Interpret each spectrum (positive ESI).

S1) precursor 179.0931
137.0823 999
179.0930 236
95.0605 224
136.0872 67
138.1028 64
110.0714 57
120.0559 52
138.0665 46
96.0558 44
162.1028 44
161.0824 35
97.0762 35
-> Composition C8H11N4O+; not identified further. Estimated probability 1.00. RT 451 s.
Peak assignments: m/z 95.0605 C5H7N2+ (loss of C3H4N2O) | m/z 96.0558 C4H6N3+ (loss of C4H5NO) | m/z 110.0714 C5H8N3+ (loss of C3H3NO) | m/z 120.0559 C6H6N3+ (loss of C2H5NO) | m/z 136.0872 C7H10N3+ (loss of HNCO) | m/z 137.0823 C6H9N4+ (loss of C2H2O) | m/z 138.0665 C6H8N3O+ (loss of C2H3N) | m/z 179.0930 precursor

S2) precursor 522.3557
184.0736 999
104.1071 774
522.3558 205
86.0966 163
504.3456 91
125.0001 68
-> Fragments are those of a lysophosphatidylcholine. Mass fits LPC 18:1, C26H52NO7P, as [M+H]+. RT 370 s.
Peak assignments: m/z 86.0966 C5H12N+ | m/z 104.1071 C5H14NO+ | m/z 125.0001 C2H6O4P+ | m/z 184.0736 C5H15NO4P+ | m/z 504.3456 C26H51NO6P+ (loss of H2O) | m/z 522.3558 precursor

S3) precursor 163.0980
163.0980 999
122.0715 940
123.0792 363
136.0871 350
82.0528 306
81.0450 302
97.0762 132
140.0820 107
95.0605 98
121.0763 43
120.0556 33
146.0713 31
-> Composition C8H11N4+; not identified further. Estimated probability 1.00. RT 454 s.
Peak assignments: m/z 81.0450 C4H5N2+ (loss of C4H6N2) | m/z 95.0605 C5H7N2+ (loss of C3H4N2) | m/z 97.0762 C5H9N2+ (loss of C3H2N2) | m/z 121.0763 C7H9N2+ (loss of CH2N2) | m/z 122.0715 C6H8N3+ (loss of C2H3N) | m/z 123.0792 C6H9N3+• | m/z 136.0871 C7H10N3+ (loss of HCN) | m/z 163.0980 precursor

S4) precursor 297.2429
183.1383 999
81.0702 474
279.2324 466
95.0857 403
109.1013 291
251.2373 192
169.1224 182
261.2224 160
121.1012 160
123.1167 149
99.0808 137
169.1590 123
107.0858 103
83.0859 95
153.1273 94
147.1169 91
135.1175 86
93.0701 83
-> Composition C18H33O3+; not identified further. Estimated probability 1.00. RT 404 s.
Peak assignments: m/z 81.0702 C6H9+ | m/z 83.0859 C6H11+ | m/z 93.0701 C7H9+ | m/z 95.0857 C7H11+ | m/z 99.0808 C6H11O+ | m/z 107.0858 C8H11+ | m/z 109.1013 C8H13+ | m/z 121.1012 C9H13+ | m/z 123.1167 C9H15+ | m/z 135.1175 C10H15+ | m/z 147.1169 C11H15+ | m/z 153.1273 C10H17O+ | m/z 169.1224 C10H17O2+ | m/z 169.1590 C11H21O+ | m/z 183.1383 C11H19O2+ | m/z 251.2373 C17H31O+ (loss of CH2O2) | m/z 261.2224 C18H29O+ (loss of 2 H2O) | m/z 279.2324 C18H31O2+ (loss of H2O)

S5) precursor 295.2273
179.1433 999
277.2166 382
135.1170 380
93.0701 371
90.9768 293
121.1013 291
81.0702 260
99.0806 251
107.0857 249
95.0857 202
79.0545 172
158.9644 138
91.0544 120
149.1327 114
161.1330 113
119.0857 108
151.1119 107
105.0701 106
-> C18H31O3+; most likely C18H30O3 as [M+H]+. No structure assigned. Estimated probability 0.89. RT 377 s.
Peak assignments: m/z 79.0545 C6H7+ | m/z 81.0702 C6H9+ | m/z 91.0544 C7H7+ | m/z 93.0701 C7H9+ | m/z 95.0857 C7H11+ | m/z 99.0806 C6H11O+ | m/z 105.0701 C8H9+ | m/z 107.0857 C8H11+ | m/z 119.0857 C9H11+ | m/z 121.1013 C9H13+ | m/z 135.1170 C10H15+ | m/z 149.1327 C11H17+ | m/z 151.1119 C10H15O+ | m/z 161.1330 C12H17+ | m/z 179.1433 C12H19O+ | m/z 277.2166 C18H29O2+ (loss of H2O)

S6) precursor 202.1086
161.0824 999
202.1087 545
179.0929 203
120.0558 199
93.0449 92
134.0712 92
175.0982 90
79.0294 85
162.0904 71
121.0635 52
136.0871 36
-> Composition C10H12N5+; not identified further. Estimated probability 0.99. RT 452 s.
Peak assignments: m/z 79.0294 C4H3N2+ | m/z 93.0449 C5H5N2+ | m/z 120.0558 C6H6N3+ (loss of C4H6N2) | m/z 134.0712 C7H8N3+ (loss of C3H4N2) | m/z 161.0824 C8H9N4+ (loss of C2H3N) | m/z 175.0982 C9H11N4+ (loss of HCN) | m/z 202.1087 precursor

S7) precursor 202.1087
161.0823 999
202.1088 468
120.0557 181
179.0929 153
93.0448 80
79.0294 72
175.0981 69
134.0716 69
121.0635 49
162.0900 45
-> Composition C10H12N5+; not identified further. Estimated probability 0.99. RT 457 s.
Peak assignments: m/z 79.0294 C4H3N2+ | m/z 93.0448 C5H5N2+ | m/z 120.0557 C6H6N3+ (loss of C4H6N2) | m/z 134.0716 C7H8N3+ (loss of C3H4N2) | m/z 161.0823 C8H9N4+ (loss of C2H3N) | m/z 175.0981 C9H11N4+ (loss of HCN) | m/z 202.1088 precursor

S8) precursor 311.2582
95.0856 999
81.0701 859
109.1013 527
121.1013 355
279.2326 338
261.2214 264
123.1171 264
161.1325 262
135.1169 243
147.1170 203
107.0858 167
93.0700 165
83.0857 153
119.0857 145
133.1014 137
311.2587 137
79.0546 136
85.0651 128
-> Composition C19H35O3+; not identified further. Estimated probability 1.00. RT 367 s.
Peak assignments: m/z 79.0546 C6H7+ | m/z 81.0701 C6H9+ | m/z 83.0857 C6H11+ | m/z 85.0651 C5H9O+ | m/z 93.0700 C7H9+ | m/z 95.0856 C7H11+ | m/z 107.0858 C8H11+ | m/z 109.1013 C8H13+ | m/z 119.0857 C9H11+ | m/z 121.1013 C9H13+ | m/z 123.1171 C9H15+ | m/z 133.1014 C10H13+ | m/z 135.1169 C10H15+ | m/z 147.1170 C11H15+ | m/z 161.1325 C12H17+ | m/z 261.2214 C18H29O+ (loss of CH6O2) | m/z 279.2326 C18H31O2+ (loss of CH4O) | m/z 311.2587 precursor

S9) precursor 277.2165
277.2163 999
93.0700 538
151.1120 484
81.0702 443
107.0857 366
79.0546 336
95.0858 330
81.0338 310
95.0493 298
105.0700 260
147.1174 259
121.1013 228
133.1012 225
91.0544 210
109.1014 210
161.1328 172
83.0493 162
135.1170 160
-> Composition C18H29O2+; not identified further. Estimated probability 1.00. RT 387 s.
Peak assignments: m/z 79.0546 C6H7+ | m/z 81.0338 C5H5O+ | m/z 81.0702 C6H9+ | m/z 83.0493 C5H7O+ | m/z 91.0544 C7H7+ | m/z 93.0700 C7H9+ | m/z 95.0493 C6H7O+ | m/z 95.0858 C7H11+ | m/z 105.0700 C8H9+ | m/z 107.0857 C8H11+ | m/z 109.1014 C8H13+ | m/z 121.1013 C9H13+ | m/z 133.1012 C10H13+ | m/z 135.1170 C10H15+ | m/z 147.1174 C11H15+ | m/z 151.1120 C10H15O+ | m/z 161.1328 C12H17+ | m/z 277.2163 precursor

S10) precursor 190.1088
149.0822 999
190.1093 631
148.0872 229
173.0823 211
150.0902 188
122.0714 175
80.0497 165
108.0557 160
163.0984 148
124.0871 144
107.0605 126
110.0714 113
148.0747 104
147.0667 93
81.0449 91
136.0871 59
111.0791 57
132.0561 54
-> Composition C9H12N5+; not identified further. Estimated probability 0.99. RT 451 s.
Peak assignments: m/z 80.0497 C5H6N+ | m/z 81.0449 C4H5N2+ | m/z 107.0605 C6H7N2+ (loss of C3H5N3) | m/z 108.0557 C5H6N3+ (loss of C4H6N2) | m/z 110.0714 C5H8N3+ (loss of C4H4N2) | m/z 122.0714 C6H8N3+ (loss of C3H4N2) | m/z 124.0871 C6H10N3+ (loss of C3H2N2) | m/z 132.0561 C7H6N3+ (loss of C2H6N2) | m/z 136.0871 C7H10N3+ (loss of C2H2N2) | m/z 147.0667 C7H7N4+ (loss of C2H5N) | m/z 148.0747 C7H8N4+• | m/z 148.0872 C8H10N3+ (loss of CH2N2) | m/z 149.0822 C7H9N4+ (loss of C2H3N) | m/z 150.0902 C7H10N4+• | m/z 163.0984 C8H11N4+ (loss of HCN) | m/z 173.0823 C9H9N4+ (loss of NH3) | m/z 190.1093 precursor

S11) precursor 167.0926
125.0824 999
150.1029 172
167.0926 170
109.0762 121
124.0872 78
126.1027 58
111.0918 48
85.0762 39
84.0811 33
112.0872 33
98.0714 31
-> C7H11N4O+; most likely C7H10N4O as [M+H]+. No structure assigned. Class: Organonitrogen compounds. Estimated probability 0.90. RT 450 s.
Structure candidates for C7H10N4O [M+H]+, most likely first: CC(=O)Nc1nc(C)nc(C)n1 (in silico) 0.09 | CC(=O)Nc1nnc(C)c(C)n1 (in silico) 0.05 | N-(4-amino-2-methylpyrimidin-5-yl)acetamide, CC(=O)Nc1cnc(C)nc1N 0.04 | none of these 0.82
Peak assignments: m/z 109.0762 C6H9N2+ (loss of CH2N2O) | m/z 111.0918 C6H11N2+ (loss of CN2O) | m/z 124.0872 C6H10N3+ (loss of HNCO) | m/z 125.0824 C5H9N4+ (loss of C2H2O) | m/z 167.0926 precursor

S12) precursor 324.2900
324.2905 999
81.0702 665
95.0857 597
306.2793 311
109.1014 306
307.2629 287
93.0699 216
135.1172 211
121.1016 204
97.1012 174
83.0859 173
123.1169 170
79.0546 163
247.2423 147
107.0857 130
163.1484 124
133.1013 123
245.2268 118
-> Composition C20H38NO2+; not identified further. Estimated probability 0.99. RT 408 s.
Peak assignments: m/z 79.0546 C6H7+ | m/z 81.0702 C6H9+ | m/z 83.0859 C6H11+ | m/z 93.0699 C7H9+ | m/z 95.0857 C7H11+ | m/z 97.1012 C7H13+ | m/z 107.0857 C8H11+ | m/z 109.1014 C8H13+ | m/z 121.1016 C9H13+ | m/z 123.1169 C9H15+ | m/z 133.1013 C10H13+ | m/z 135.1172 C10H15+ | m/z 163.1484 C12H19+ | m/z 245.2268 C18H29+ (loss of C2H9NO2) | m/z 247.2423 C18H31+ (loss of C2H7NO2) | m/z 306.2793 C20H36NO+ (loss of H2O) | m/z 307.2629 C20H35O2+ (loss of NH3) | m/z 324.2905 precursor

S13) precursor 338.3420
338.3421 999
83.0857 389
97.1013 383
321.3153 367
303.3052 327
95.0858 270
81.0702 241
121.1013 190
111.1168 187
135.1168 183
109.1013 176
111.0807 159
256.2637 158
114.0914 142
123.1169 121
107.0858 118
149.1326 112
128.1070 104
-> C22H44NO+; most likely C22H43NO as [M+H]+. No structure assigned. Class: Fatty Acyls. Estimated probability 0.96. RT 442 s.
Peak assignments: m/z 81.0702 C6H9+ | m/z 83.0857 C6H11+ | m/z 95.0858 C7H11+ | m/z 97.1013 C7H13+ | m/z 107.0858 C8H11+ | m/z 109.1013 C8H13+ | m/z 111.0807 C7H11O+ | m/z 111.1168 C8H15+ | m/z 114.0914 C6H12NO+ | m/z 121.1013 C9H13+ | m/z 123.1169 C9H15+ | m/z 128.1070 C7H14NO+ | m/z 135.1168 C10H15+ | m/z 149.1326 C11H17+ | m/z 256.2637 C16H34NO+ (loss of C6H10) | m/z 303.3052 C22H39+ (loss of H2O + NH3) | m/z 321.3153 C22H41O+ (loss of NH3) | m/z 338.3421 precursor

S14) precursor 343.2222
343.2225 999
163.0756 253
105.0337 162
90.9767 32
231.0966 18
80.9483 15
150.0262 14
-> No annotation. RT 381 s.

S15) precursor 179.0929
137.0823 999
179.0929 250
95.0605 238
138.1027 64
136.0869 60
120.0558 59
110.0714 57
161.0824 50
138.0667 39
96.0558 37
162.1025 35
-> Composition C8H11N4O+; not identified further. Estimated probability 1.00. RT 446 s.
Peak assignments: m/z 95.0605 C5H7N2+ (loss of C3H4N2O) | m/z 110.0714 C5H8N3+ (loss of C3H3NO) | m/z 120.0558 C6H6N3+ (loss of C2H5NO) | m/z 136.0869 C7H10N3+ (loss of HNCO) | m/z 137.0823 C6H9N4+ (loss of C2H2O) | m/z 161.0824 C8H9N4+ (loss of H2O) | m/z 179.0929 precursor

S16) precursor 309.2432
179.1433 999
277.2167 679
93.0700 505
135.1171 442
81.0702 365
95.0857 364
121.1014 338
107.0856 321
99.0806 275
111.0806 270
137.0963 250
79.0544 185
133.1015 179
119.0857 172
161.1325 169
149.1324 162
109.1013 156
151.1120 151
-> Composition C19H33O3+; not identified further. Class: Fatty Acyls. Estimated probability 1.00. RT 435 s.
Peak assignments: m/z 79.0544 C6H7+ | m/z 81.0702 C6H9+ | m/z 93.0700 C7H9+ | m/z 95.0857 C7H11+ | m/z 99.0806 C6H11O+ | m/z 107.0856 C8H11+ | m/z 109.1013 C8H13+ | m/z 111.0806 C7H11O+ | m/z 119.0857 C9H11+ | m/z 121.1014 C9H13+ | m/z 133.1015 C10H13+ | m/z 135.1171 C10H15+ | m/z 137.0963 C9H13O+ | m/z 149.1324 C11H17+ | m/z 151.1120 C10H15O+ | m/z 161.1325 C12H17+ | m/z 179.1433 C12H19O+ | m/z 277.2167 C18H29O2+ (loss of CH4O)

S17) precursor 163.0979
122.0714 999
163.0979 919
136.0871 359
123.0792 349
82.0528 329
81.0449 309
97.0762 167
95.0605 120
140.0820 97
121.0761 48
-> Composition C8H11N4+; not identified further. Estimated probability 1.00. RT 459 s.
Peak assignments: m/z 81.0449 C4H5N2+ (loss of C4H6N2) | m/z 95.0605 C5H7N2+ (loss of C3H4N2) | m/z 97.0762 C5H9N2+ (loss of C3H2N2) | m/z 121.0761 C7H9N2+ (loss of CH2N2) | m/z 122.0714 C6H8N3+ (loss of C2H3N) | m/z 123.0792 C6H9N3+• | m/z 136.0871 C7H10N3+ (loss of HCN) | m/z 163.0979 precursor

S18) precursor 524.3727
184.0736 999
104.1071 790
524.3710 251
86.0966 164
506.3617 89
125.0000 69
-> Lipid: LPC 18:0 (C26H54NO7P, [M+H]+). The spectrum gives chain length, not branching or attachment site. RT 407 s.
Peak assignments: m/z 86.0966 C5H12N+ | m/z 104.1071 C5H14NO+ | m/z 125.0000 C2H6O4P+ | m/z 184.0736 C5H15NO4P+ | m/z 506.3617 C26H53NO6P+ (loss of H2O) | m/z 524.3710 precursor

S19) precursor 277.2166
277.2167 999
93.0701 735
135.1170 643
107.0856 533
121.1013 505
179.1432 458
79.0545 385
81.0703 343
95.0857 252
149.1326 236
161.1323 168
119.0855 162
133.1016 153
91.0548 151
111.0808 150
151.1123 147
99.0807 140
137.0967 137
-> Composition C18H29O2+; not identified further. Estimated probability 1.00. RT 376 s.
Peak assignments: m/z 79.0545 C6H7+ | m/z 81.0703 C6H9+ | m/z 91.0548 C7H7+ | m/z 93.0701 C7H9+ | m/z 95.0857 C7H11+ | m/z 99.0807 C6H11O+ | m/z 107.0856 C8H11+ | m/z 111.0808 C7H11O+ | m/z 119.0855 C9H11+ | m/z 121.1013 C9H13+ | m/z 133.1016 C10H13+ | m/z 135.1170 C10H15+ | m/z 137.0967 C9H13O+ | m/z 149.1326 C11H17+ | m/z 151.1123 C10H15O+ | m/z 161.1323 C12H17+ | m/z 179.1432 C12H19O+ (loss of C6H10O) | m/z 277.2167 precursor

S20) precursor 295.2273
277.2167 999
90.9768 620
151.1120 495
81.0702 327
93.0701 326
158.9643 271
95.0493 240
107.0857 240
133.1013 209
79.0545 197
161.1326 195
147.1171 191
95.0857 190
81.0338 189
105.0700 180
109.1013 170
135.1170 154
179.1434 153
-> Composition C18H31O3+; not identified further. Estimated probability 1.00. RT 387 s.
Peak assignments: m/z 79.0545 C6H7+ | m/z 81.0338 C5H5O+ | m/z 81.0702 C6H9+ | m/z 93.0701 C7H9+ | m/z 95.0493 C6H7O+ | m/z 95.0857 C7H11+ | m/z 105.0700 C8H9+ | m/z 107.0857 C8H11+ | m/z 109.1013 C8H13+ | m/z 133.1013 C10H13+ | m/z 135.1170 C10H15+ | m/z 147.1171 C11H15+ | m/z 151.1120 C10H15O+ | m/z 161.1326 C12H17+ | m/z 179.1434 C12H19O+ | m/z 277.2167 C18H29O2+ (loss of H2O)

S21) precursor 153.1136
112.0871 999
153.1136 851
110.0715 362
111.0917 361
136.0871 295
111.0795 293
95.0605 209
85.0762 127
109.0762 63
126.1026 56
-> Composition C7H13N4+; not identified further. Estimated probability 1.00. RT 453 s.
Peak assignments: m/z 85.0762 C4H9N2+ (loss of C3H4N2) | m/z 95.0605 C5H7N2+ (loss of C2H6N2) | m/z 109.0762 C6H9N2+ (loss of CH4N2) | m/z 110.0715 C5H8N3+ (loss of C2H5N) | m/z 111.0917 C6H11N2+ (loss of CH2N2) | m/z 112.0871 C5H10N3+ (loss of C2H3N) | m/z 126.1026 C6H12N3+ (loss of HCN) | m/z 136.0871 C7H10N3+ (loss of NH3) | m/z 153.1136 precursor

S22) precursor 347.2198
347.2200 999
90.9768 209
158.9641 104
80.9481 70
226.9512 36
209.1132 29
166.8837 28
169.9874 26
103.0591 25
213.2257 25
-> No confident match or formula. RT 415 s.

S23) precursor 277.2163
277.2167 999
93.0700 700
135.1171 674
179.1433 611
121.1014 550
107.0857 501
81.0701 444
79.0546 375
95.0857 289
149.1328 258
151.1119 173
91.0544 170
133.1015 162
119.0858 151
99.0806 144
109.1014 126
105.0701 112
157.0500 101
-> Composition C18H29O2+; not identified further. Estimated probability 1.00. RT 437 s.
Peak assignments: m/z 79.0546 C6H7+ | m/z 81.0701 C6H9+ | m/z 91.0544 C7H7+ | m/z 93.0700 C7H9+ | m/z 95.0857 C7H11+ | m/z 99.0806 C6H11O+ | m/z 105.0701 C8H9+ | m/z 107.0857 C8H11+ | m/z 109.1014 C8H13+ | m/z 119.0858 C9H11+ | m/z 121.1014 C9H13+ | m/z 133.1015 C10H13+ | m/z 135.1171 C10H15+ | m/z 149.1328 C11H17+ | m/z 151.1119 C10H15O+ | m/z 179.1433 C12H19O+ (loss of C6H10O) | m/z 277.2167 precursor

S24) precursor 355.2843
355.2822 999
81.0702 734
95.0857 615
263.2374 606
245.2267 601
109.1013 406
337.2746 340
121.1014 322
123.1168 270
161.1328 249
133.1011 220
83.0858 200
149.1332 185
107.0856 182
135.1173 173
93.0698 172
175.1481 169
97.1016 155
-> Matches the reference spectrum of MG 18:2: C21H38O4, ion [M+H]+. RT 433 s.
Peak assignments: m/z 81.0702 C6H9+ | m/z 83.0858 C6H11+ | m/z 93.0698 C7H9+ | m/z 95.0857 C7H11+ | m/z 97.1016 C7H13+ | m/z 107.0856 C8H11+ | m/z 109.1013 C8H13+ | m/z 121.1014 C9H13+ | m/z 123.1168 C9H15+ | m/z 133.1011 C10H13+ | m/z 135.1173 C10H15+ | m/z 149.1332 C11H17+ | m/z 161.1328 C12H17+ | m/z 175.1481 C13H19+ | m/z 245.2267 C18H29+ | m/z 263.2374 C18H31O+ (loss of C3H8O3) | m/z 337.2746 C21H37O3+ (loss of H2O) | m/z 355.2822 precursor

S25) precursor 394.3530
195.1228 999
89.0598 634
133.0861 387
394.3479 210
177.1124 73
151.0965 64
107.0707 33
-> C21H48NO5+; most likely C21H44O5 as [M+NH4]+. No structure assigned. Class: Organooxygen compounds. Estimated probability 0.98. RT 441 s.
Structure candidates for C21H44O5 [M+NH4]+, most likely first: 2-[2-[2-(2-tridecoxyethoxy)ethoxy]ethoxy]ethanol, CCCCCCCCCCCCCOCCOCCOCCOCCO 0.13 | 2-[2-[2-(2-tridecan-7-yloxyethoxy)ethoxy]ethoxy]ethanol, CCCCCCC(CCCCCC)OCCOCCOCCOCCO 0.06 | CCCCCCCCCCCC(C)OCCOCCOCCOCCO (in silico) 0.04 | none of these 0.77
Peak assignments: m/z 151.0965 C6H15O4+ | m/z 195.1228 C8H19O5+

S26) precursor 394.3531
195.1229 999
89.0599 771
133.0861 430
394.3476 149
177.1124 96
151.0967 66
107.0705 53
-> C21H48NO5+; most likely C21H44O5 as [M+NH4]+. No structure assigned. Class: Organooxygen compounds. Estimated probability 0.98. RT 430 s.
Structure candidates for C21H44O5 [M+NH4]+, most likely first: 2-[2-[2-(2-tridecoxyethoxy)ethoxy]ethoxy]ethanol, CCCCCCCCCCCCCOCCOCCOCCOCCO 0.13 | 2-[2-[2-(2-tridecan-7-yloxyethoxy)ethoxy]ethoxy]ethanol, CCCCCCC(CCCCCC)OCCOCCOCCOCCO 0.06 | CCCCCCCCCCCC(C)OCCOCCOCCOCCO (in silico) 0.04 | none of these 0.77
Peak assignments: m/z 107.0705 C4H11O3+ | m/z 151.0967 C6H15O4+ | m/z 195.1229 C8H19O5+

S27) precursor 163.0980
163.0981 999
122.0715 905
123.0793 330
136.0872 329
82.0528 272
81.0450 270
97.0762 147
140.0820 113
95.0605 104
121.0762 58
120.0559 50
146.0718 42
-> Composition C8H11N4+; not identified further. Estimated probability 1.00. RT 449 s.
Peak assignments: m/z 81.0450 C4H5N2+ (loss of C4H6N2) | m/z 95.0605 C5H7N2+ (loss of C3H4N2) | m/z 97.0762 C5H9N2+ (loss of C3H2N2) | m/z 120.0559 C6H6N3+ (loss of C2H5N) | m/z 121.0762 C7H9N2+ (loss of CH2N2) | m/z 122.0715 C6H8N3+ (loss of C2H3N) | m/z 123.0793 C6H9N3+• | m/z 136.0872 C7H10N3+ (loss of HCN) | m/z 146.0718 C8H8N3+ (loss of NH3) | m/z 163.0981 precursor

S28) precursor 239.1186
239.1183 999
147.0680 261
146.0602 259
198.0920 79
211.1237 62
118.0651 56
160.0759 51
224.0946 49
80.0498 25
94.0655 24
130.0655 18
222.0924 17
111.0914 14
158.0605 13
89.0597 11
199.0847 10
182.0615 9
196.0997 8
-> Composition C15H15N2O+; not identified further. Estimated probability 1.00. RT 449 s.
Peak assignments: m/z 80.0498 C5H6N+ | m/z 94.0655 C6H8N+ | m/z 118.0651 C8H8N+ | m/z 130.0655 C9H8N+ | m/z 146.0602 C9H8NO+ (loss of C6H7N) | m/z 147.0680 C9H9NO+• | m/z 158.0605 C10H8NO+ (loss of C5H7N) | m/z 160.0759 C10H10NO+ (loss of C5H5N) | m/z 198.0920 C13H12NO+ (loss of C2H3N) | m/z 211.1237 C14H15N2+ (loss of CO) | m/z 222.0924 C15H12NO+ (loss of NH3) | m/z 224.0946 C14H12N2O+• | m/z 239.1183 precursor

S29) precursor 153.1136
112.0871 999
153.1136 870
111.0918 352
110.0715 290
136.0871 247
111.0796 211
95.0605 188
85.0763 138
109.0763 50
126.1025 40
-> Composition C7H13N4+; not identified further. Estimated probability 1.00. RT 448 s.
Peak assignments: m/z 85.0763 C4H9N2+ (loss of C3H4N2) | m/z 95.0605 C5H7N2+ (loss of C2H6N2) | m/z 109.0763 C6H9N2+ (loss of CH4N2) | m/z 110.0715 C5H8N3+ (loss of C2H5N) | m/z 111.0918 C6H11N2+ (loss of CH2N2) | m/z 112.0871 C5H10N3+ (loss of C2H3N) | m/z 126.1025 C6H12N3+ (loss of HCN) | m/z 136.0871 C7H10N3+ (loss of NH3) | m/z 153.1136 precursor

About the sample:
Source: Mus musculus
Instrument: Q Exactive
This injection: extract: 50% methanol in water; method: LC-MS/MS positive mode, Q Exactive, C18; material: feces
Study: Sex differences in HCC mouse fecal
MassIVE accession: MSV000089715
